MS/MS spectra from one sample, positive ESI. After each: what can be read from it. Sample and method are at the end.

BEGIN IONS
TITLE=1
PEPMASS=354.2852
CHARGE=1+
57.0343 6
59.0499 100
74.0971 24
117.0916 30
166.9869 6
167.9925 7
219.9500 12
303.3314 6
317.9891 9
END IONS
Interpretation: Composition C17H40NO6+; not identified further. Class: Organooxygen compounds. Eluted at 4.7 min.
Annotated peaks: 117.0916: C6H13O2+; 59.0499: C3H7O+; 57.0343: C3H5O+

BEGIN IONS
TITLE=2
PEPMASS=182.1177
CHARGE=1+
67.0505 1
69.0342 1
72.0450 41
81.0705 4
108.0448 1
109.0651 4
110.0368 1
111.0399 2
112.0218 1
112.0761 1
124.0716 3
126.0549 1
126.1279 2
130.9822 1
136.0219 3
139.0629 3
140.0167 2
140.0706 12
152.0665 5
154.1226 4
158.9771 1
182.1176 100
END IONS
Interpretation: Composition C10H16NO2+; not identified further. Eluted at 4.7 min.
Annotated peaks: 182.1176: precursor; 154.1226: C9H16NO+ (loss of CO); 140.0706: C7H10NO2+ (loss of C3H6); 126.1279: C8H16N+ (loss of C2O2); 109.0651: C7H9O+ (loss of C3H7NO); 81.0705: C6H9+; 72.0450: C3H6NO+

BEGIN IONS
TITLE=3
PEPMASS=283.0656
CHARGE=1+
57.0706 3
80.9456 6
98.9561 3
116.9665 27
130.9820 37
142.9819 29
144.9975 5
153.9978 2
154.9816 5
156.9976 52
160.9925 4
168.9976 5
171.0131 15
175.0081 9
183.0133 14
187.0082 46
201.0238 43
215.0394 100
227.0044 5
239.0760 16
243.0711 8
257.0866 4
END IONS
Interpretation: Unassigned. Eluted at 4.7 min.

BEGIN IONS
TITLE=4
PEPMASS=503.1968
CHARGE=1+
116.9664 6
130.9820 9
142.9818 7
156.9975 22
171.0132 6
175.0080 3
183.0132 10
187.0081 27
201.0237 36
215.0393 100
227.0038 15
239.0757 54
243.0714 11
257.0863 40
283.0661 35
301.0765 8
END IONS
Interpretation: No annotation. Eluted at 4.7 min.

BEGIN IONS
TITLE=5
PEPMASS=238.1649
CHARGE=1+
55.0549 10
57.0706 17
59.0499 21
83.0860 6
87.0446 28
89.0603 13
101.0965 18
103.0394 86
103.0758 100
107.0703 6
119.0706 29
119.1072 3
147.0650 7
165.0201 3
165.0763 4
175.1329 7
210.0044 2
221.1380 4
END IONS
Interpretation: C10H24NO5+; most likely C10H20O5 as [M+NH4]+. No structure assigned. Eluted at 4.7 min.
Structure candidates for C10H20O5 [M+NH4]+, most likely first: 2-[2-(2-butoxyethoxy)ethoxy]acetic acid, CCCCOCCOCCOCC(=O)O, p=0.42; other, p=0.58
Annotated peaks: 175.1329: C9H19O3+ (loss of CH5NO2); 165.0763: C6H13O5+ (loss of C4H11N); 119.0706: C5H11O3+; 107.0703: C4H11O3+; 103.0758: C5H11O2+; 103.0394: C4H7O3+; 101.0965: C6H13O+; 89.0603: C4H9O2+; 87.0446: C4H7O2+; 83.0860: C6H11+; 59.0499: C3H7O+; 57.0706: C4H9+; 55.0549: C4H7+

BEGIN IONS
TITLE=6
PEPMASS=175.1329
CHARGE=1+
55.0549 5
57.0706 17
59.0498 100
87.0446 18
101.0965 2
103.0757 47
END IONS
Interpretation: Composition C9H19O3+; not identified further. Eluted at 4.7 min.
Annotated peaks: 103.0757: C5H11O2+ (loss of C4H8O); 87.0446: C4H7O2+ (loss of C5H12O); 59.0498: C3H7O+; 57.0706: C4H9+; 55.0549: C4H7+

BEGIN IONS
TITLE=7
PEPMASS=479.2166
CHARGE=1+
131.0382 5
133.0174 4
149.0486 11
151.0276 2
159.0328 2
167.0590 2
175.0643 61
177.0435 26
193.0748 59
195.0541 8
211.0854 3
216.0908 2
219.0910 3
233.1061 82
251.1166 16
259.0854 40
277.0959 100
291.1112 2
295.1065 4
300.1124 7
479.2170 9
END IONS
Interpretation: No annotation. Eluted at 4.7 min.

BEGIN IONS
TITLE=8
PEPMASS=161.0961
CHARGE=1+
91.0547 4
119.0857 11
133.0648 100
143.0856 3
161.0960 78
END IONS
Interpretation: Composition C11H13O+; not identified further. Eluted at 4.8 min.
Annotated peaks: 161.0960: precursor; 133.0648: C9H9O+ (loss of C2H4); 119.0857: C9H11+ (loss of C2H2O)

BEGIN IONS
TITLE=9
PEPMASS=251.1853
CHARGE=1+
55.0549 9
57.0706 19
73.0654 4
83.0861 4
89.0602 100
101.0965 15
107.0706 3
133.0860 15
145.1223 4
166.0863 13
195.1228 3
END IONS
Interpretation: Tetraethyleneglycol monobutyl ether, C12H26O5, [M+H]+, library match (level 2). SMILES C(CC)COCCOCCOCCOCCO. Eluted at 4.8 min.
Annotated peaks: 195.1228: C8H19O5+ (loss of C4H8); 145.1223: C8H17O2+; 133.0860: C6H13O3+; 107.0706: C4H11O3+; 101.0965: C6H13O+; 89.0602: C4H9O2+; 83.0861: C6H11+; 73.0654: C4H9O+; 57.0706: C4H9+; 55.0549: C4H7+

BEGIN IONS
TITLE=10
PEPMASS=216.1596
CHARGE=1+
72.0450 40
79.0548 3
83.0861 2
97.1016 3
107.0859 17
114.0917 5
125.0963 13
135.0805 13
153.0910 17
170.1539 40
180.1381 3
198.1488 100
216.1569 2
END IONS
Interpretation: C11H22NO3+; most likely C11H21NO3 as [M+H]+. No structure assigned. Class: Fatty Acyls. Eluted at 4.8 min.
Structure candidates for C11H21NO3 [M+H]+, most likely first: CN(C)C(=O)CCCCCCCC(=O)O (in silico), p=0.22; other, p=0.78
Annotated peaks: 198.1488: C11H20NO2+ (loss of H2O); 170.1539: C10H20NO+ (loss of CH2O2); 153.0910: C9H13O2+ (loss of C2H9NO); 135.0805: C9H11O+ (loss of C2H11NO2); 125.0963: C8H13O+ (loss of C3H9NO2); 114.0917: C6H12NO+; 107.0859: C8H11+; 72.0450: C3H6NO+

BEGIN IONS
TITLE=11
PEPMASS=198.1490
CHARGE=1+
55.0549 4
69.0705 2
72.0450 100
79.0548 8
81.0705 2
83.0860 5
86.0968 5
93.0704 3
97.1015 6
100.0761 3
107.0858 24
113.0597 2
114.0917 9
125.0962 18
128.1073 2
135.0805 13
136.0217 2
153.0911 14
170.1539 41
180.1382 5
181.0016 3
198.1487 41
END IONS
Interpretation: Composition C11H20NO2+; not identified further. Eluted at 4.8 min.
Annotated peaks: 198.1487: precursor; 180.1382: C11H18NO+ (loss of H2O); 170.1539: C10H20NO+ (loss of CO); 153.0911: C9H13O2+ (loss of C2H7N); 135.0805: C9H11O+ (loss of C2H9NO); 125.0962: C8H13O+ (loss of C3H7NO); 114.0917: C6H12NO+ (loss of C5H8O); 107.0858: C8H11+ (loss of C3H9NO2); 97.1015: C7H13+; 86.0968: C5H12N+; 83.0860: C6H11+; 79.0548: C6H7+; 72.0450: C3H6NO+

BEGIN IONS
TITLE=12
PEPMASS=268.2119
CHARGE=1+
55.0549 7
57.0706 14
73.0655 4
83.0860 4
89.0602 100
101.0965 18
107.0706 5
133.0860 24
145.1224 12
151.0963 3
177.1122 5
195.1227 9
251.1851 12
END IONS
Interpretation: Best structure, with high confidence: Tetraethyleneglycol monobutyl ether, CCCCOCCOCCOCCOCCO (C12H26O5, [M+NH4]+). Class: Organooxygen compounds. Eluted at 4.8 min.
Structure candidates for C12H26O5 [M+NH4]+, most likely first: Tetraethyleneglycol monobutyl ether, CCCCOCCOCCOCCOCCO, p=0.90; other, p=0.10
Annotated peaks: 195.1227: C8H19O5+ (loss of C4H11N); 145.1224: C8H17O2+; 133.0860: C6H13O3+; 107.0706: C4H11O3+; 101.0965: C6H13O+; 89.0602: C4H9O2+; 83.0860: C6H11+; 57.0706: C4H9+; 55.0549: C4H7+

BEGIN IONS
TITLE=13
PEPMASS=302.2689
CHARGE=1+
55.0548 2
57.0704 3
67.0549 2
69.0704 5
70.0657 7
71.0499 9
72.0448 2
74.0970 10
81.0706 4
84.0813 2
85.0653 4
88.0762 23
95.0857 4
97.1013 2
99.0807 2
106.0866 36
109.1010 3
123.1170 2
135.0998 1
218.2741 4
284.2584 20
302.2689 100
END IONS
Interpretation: Composition C17H36NO3+; not identified further. Eluted at 4.8 min.
Annotated peaks: 302.2689: precursor; 284.2584: C17H34NO2+ (loss of H2O); 123.1170: C9H15+; 109.1010: C8H13+; 106.0866: C4H12NO2+; 99.0807: C6H11O+; 97.1013: C7H13+; 95.0857: C7H11+; 88.0762: C4H10NO+; 85.0653: C5H9O+; 84.0813: C5H10N+; 81.0706: C6H9+; 74.0970: C4H12N+; 72.0448: C3H6NO+; 71.0499: C4H7O+; 70.0657: C4H8N+; 69.0704: C5H9+; 67.0549: C5H7+; 57.0704: C4H9+; 55.0548: C4H7+

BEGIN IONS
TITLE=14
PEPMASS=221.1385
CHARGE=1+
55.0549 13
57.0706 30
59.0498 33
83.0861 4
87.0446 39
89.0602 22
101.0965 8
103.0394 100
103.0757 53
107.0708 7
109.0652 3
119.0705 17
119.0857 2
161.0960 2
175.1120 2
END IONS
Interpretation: C10H21O5+; most likely C10H20O5 as [M+H]+. No structure assigned. Eluted at 4.8 min.
Structure candidates for C10H20O5 [M+H]+, most likely first: 2-[2-(2-butoxyethoxy)ethoxy]acetic acid, CCCCOCCOCCOCC(=O)O, p=0.34; other, p=0.66
Annotated peaks: 119.0705: C5H11O3+; 107.0708: C4H11O3+; 103.0757: C5H11O2+; 103.0394: C4H7O3+; 101.0965: C6H13O+; 89.0602: C4H9O2+; 87.0446: C4H7O2+; 83.0861: C6H11+; 59.0498: C3H7O+; 57.0706: C4H9+; 55.0549: C4H7+

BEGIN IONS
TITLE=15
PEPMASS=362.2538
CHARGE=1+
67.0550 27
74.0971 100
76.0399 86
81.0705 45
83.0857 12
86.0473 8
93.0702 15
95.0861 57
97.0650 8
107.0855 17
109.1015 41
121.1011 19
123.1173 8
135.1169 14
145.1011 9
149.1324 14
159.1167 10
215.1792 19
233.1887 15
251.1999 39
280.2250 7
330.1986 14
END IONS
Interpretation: C18H36NO6+; most likely C18H35NO6 as [M+H]+. No structure assigned. Class: Carboxylic acids and derivatives. Eluted at 4.8 min.
Structure candidates for C18H35NO6 [M+H]+, most likely first: O=C(O)CNC(=O)CCCCCCCC(O)C(O)CCCCCCO (in silico), p=0.16; other, p=0.84
Annotated peaks: 215.1792: C16H23+; 159.1167: C12H15+; 149.1324: C11H17+; 145.1011: C11H13+; 135.1169: C10H15+; 123.1173: C9H15+; 121.1011: C9H13+; 109.1015: C8H13+; 107.0855: C8H11+; 97.0650: C6H9O+; 95.0861: C7H11+; 93.0702: C7H9+; 83.0857: C6H11+; 81.0705: C6H9+; 76.0399: C2H6NO2+; 74.0971: C4H12N+; 67.0550: C5H7+

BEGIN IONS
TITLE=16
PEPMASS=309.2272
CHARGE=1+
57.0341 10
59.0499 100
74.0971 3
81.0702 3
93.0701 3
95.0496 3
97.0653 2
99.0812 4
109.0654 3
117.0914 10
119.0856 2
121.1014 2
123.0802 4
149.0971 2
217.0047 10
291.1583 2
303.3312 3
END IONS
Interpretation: C15H33O6+; most likely C15H32O6 as [M+H]+. No structure assigned. Class: Organooxygen compounds. Eluted at 4.8 min.
Structure candidates for C15H32O6 [M+H]+, most likely first: PPG (5), CC(O)COC(C)COC(C)COC(C)COC(C)CO, p=0.28; CC(O)COCC(C)OC(C)COCC(C)OC(C)CO, p=0.08; CC(O)COC(C)COCC(C)OCC(C)OCC(C)O, p=0.04; OCCCOCCCOCCCOCCCOCCCO, p=0.03; other, p=0.57
Annotated peaks: 117.0914: C6H13O2+; 59.0499: C3H7O+; 57.0341: C3H5O+

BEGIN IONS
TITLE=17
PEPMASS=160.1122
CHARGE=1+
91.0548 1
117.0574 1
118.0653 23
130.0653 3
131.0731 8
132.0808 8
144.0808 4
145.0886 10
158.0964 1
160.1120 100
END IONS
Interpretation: Composition C11H14N+; not identified further. Eluted at 4.9 min.
Annotated peaks: 160.1120: precursor; 145.0886: C10H11N+•; 144.0808: C10H10N+ (loss of CH4); 132.0808: C9H10N+ (loss of C2H4); 131.0731: C9H9N+•; 130.0653: C9H8N+ (loss of C2H6); 118.0653: C8H8N+ (loss of C3H6)

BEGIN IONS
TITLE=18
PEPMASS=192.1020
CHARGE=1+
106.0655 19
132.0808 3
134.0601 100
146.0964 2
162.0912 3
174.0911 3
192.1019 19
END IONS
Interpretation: Composition C11H14NO2+; not identified further. Eluted at 4.9 min.
Annotated peaks: 192.1019: precursor; 134.0601: C8H8NO+ (loss of C3H6O); 106.0655: C7H8N+ (loss of C4H6O2)

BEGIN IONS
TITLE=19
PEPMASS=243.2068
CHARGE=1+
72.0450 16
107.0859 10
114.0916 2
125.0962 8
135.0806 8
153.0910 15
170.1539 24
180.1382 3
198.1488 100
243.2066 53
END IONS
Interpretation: C13H27N2O2+; most likely C13H26N2O2 as [M+H]+. No structure assigned. Class: Fatty Acyls. Eluted at 4.9 min.
Structure candidates for C13H26N2O2 [M+H]+, most likely first: N,N,N',N'-tetramethylnonanediamide, CN(C)C(=O)CCCCCCCC(=O)N(C)C, p=0.41; other, p=0.59
Annotated peaks: 243.2066: precursor; 198.1488: C11H20NO2+ (loss of C2H7N); 170.1539: C10H20NO+ (loss of C3H7NO); 125.0962: C8H13O+; 107.0859: C8H11+; 72.0450: C3H6NO+

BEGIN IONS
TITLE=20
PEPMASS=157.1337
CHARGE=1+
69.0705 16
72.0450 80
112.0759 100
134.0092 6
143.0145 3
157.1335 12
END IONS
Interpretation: C8H17N2O+; most likely C8H16N2O as [M+H]+. No structure assigned. Eluted at 4.9 min.
Structure candidates for C8H16N2O [M+H]+, most likely first: N,N-dimethylpiperidine-1-carboxamide, CN(C)C(=O)N1CCCCC1, p=0.43; other, p=0.57
Annotated peaks: 157.1335: precursor; 112.0759: C6H10NO+ (loss of C2H7N); 72.0450: C3H6NO+ (loss of C5H11N); 69.0705: C5H9+ (loss of C3H8N2O)

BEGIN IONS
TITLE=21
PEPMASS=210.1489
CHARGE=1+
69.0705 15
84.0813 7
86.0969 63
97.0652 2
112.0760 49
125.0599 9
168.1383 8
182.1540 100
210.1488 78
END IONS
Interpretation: Composition C12H20NO2+; not identified further. Eluted at 4.9 min.
Annotated peaks: 210.1488: precursor; 182.1540: C11H20NO+ (loss of CO); 168.1383: C10H18NO+ (loss of C2H2O); 125.0599: C7H9O2+ (loss of C5H11N); 112.0760: C6H10NO+ (loss of C6H10O); 86.0969: C5H12N+; 84.0813: C5H10N+; 69.0705: C5H9+

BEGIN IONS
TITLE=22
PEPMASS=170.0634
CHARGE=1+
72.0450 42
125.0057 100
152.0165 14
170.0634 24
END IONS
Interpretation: C8H12NOS+; most likely C8H11NOS as [M+H]+. No structure assigned. Class: Thiophenes. Eluted at 4.9 min.
Structure candidates for C8H11NOS [M+H]+, most likely first: N,N,5-trimethylthiophene-2-carboxamide, Cc1ccc(C(=O)N(C)C)s1, p=0.06; N,N,4-trimethylthiophene-2-carboxamide, Cc1csc(C(=O)N(C)C)c1, p=0.04; other, p=0.90
Annotated peaks: 170.0634: precursor; 125.0057: C6H5OS+ (loss of C2H7N); 72.0450: C3H6NO+ (loss of C5H6S)

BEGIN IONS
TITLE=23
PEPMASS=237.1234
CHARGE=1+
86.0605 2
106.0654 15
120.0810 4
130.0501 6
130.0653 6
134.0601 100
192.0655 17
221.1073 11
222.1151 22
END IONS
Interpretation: Composition C12H17N2O3+; not identified further. Eluted at 4.9 min.
Annotated peaks: 192.0655: C10H10NO3+ (loss of C2H7N); 134.0601: C8H8NO+; 130.0653: C9H8N+; 130.0501: C5H8NO3+; 120.0810: C8H10N+; 106.0654: C7H8N+

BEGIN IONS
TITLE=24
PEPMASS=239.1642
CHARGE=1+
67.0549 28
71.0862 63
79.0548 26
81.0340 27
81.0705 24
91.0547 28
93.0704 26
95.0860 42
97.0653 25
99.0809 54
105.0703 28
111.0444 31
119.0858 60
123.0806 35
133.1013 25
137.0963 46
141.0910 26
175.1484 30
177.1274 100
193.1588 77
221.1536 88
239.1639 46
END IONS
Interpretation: Composition C14H23O3+; not identified further. Eluted at 5.0 min.
Annotated peaks: 239.1639: precursor; 221.1536: C14H21O2+ (loss of H2O); 193.1588: C13H21O+ (loss of CH2O2); 177.1274: C12H17O+ (loss of C2H6O2); 175.1484: C13H19+ (loss of CH2O2 + H2O); 141.0910: C8H13O2+ (loss of C6H10O); 137.0963: C9H13O+; 133.1013: C10H13+; 123.0806: C8H11O+; 119.0858: C9H11+; 111.0444: C6H7O2+; 105.0703: C8H9+; 99.0809: C6H11O+; 97.0653: C6H9O+; 95.0860: C7H11+; 93.0704: C7H9+; 91.0547: C7H7+; 81.0705: C6H9+; 81.0340: C5H5O+; 79.0548: C6H7+; 71.0862: C5H11+; 67.0549: C5H7+

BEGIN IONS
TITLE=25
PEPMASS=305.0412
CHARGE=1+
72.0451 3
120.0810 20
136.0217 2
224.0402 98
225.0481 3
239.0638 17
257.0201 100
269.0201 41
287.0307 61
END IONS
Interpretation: C14H13N2O2S2+; most likely C14H12N2O2S2 as [M+H]+. No structure assigned. Eluted at 5.0 min.
Structure candidates for C14H12N2O2S2 [M+H]+, most likely first: [7-(hydroxymethylsulfanyl)phenazin-2-yl]sulfanylmethanol, OCSc1ccc2nc3cc(SCO)ccc3nc2c1, p=0.24; other, p=0.76
Annotated peaks: 287.0307: C14H11N2OS2+ (loss of H2O); 269.0201: C14H9N2S2+ (loss of 2 H2O); 257.0201: C13H9N2S2+ (loss of CH4O2); 239.0638: C14H11N2S+ (loss of H2O2S); 224.0402: C13H8N2S+•; 120.0810: C8H10N+

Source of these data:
MS platform: Q Exactive HF
Preparation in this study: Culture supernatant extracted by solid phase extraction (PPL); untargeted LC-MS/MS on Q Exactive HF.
Study design: Exo-metabolomics of culture supernatant from iron oxidizing bacteria, compared with medium blanks. Supernatants were solid phase extracted and analysed by untargeted LC-MS/MS.
Extract: solid phase extraction (PPL)
Material: culture supernatant
Dataset: Iron Oxidizing Bacteria Exo-Metabolomics
